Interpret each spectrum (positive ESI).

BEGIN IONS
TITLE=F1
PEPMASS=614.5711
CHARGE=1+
313.274 526 C19H37O3+
327.289 42 C20H39O3+
341.305 530 C21H41O3+
579.534 999 C37H71O4+
597.542 69 C37H73O5+
614.571 307 C37H76NO5+ (precursor)
END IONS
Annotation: Lipid: DG 16:0_18:0 (C37H72O5, [M+NH4]+). It comes off at 8.3 min.

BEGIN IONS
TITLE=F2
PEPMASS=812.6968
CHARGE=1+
146.981 34
184.072 112 C9H12O4+•
264.268 209 C18H34N+
282.278 21
341.307 23
602.624 20
607.566 77 C39H75O4+
614.620 102 C42H80NO+
627.533 216
629.548 216
632.630 496
650.640 51
671.631 29
752.537 22
753.538 357
794.685 999 C48H92NO7+
812.694 418 C48H94NO8+ (precursor)
END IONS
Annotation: C48H94NO8+; most likely C48H93NO8 as [M+H]+. No structure assigned. Class: Sphingolipids. Confidence 0.96. It comes off at 8.4 min.

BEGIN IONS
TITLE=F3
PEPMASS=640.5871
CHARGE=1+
339.290 560 C21H39O3+
341.305 508 C21H41O3+
605.549 999 C39H73O4+
623.558 78 C39H75O5+
640.585 437 C39H78NO5+ (precursor)
END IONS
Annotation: Lipid: DG 18:0_18:1 (C39H74O5, [M+NH4]+). It comes off at 8.4 min.

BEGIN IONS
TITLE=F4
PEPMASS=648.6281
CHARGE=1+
252.269 41 C17H34N+
264.269 423 C18H34N+
282.278 66 C18H36NO+
600.601 26
612.606 128 C42H78NO+
630.618 999 C42H80NO2+
648.629 269 C42H82NO3+ (precursor)
END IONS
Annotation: ceramide; Cer 18:1;O2/24:1; C42H81NO3; [M+H]+. Double-bond positions are not determined. It comes off at 8.4 min.

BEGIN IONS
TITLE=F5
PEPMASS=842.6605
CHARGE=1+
184.073 151 C5H15NO4P+
185.077 6
497.404 5
644.626 9
657.568 14
662.615 8
670.593 10 C40H81NO4P+
727.551 8
757.558 52 C42H80NO8P+•
784.577 32
824.681 11
839.969 6
842.666 999 C48H93NO8P+ (precursor)
END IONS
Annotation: [M+H]+ of PC 40:2, C48H92NO8P (rule-based lipid annotation). Only the total of carbons and double bonds is known. It comes off at 8.5 min.

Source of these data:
Organism: Mus musculus
Run details: genotype: db/db; health: diabetic; enos background: +/+; material: retina
Dataset: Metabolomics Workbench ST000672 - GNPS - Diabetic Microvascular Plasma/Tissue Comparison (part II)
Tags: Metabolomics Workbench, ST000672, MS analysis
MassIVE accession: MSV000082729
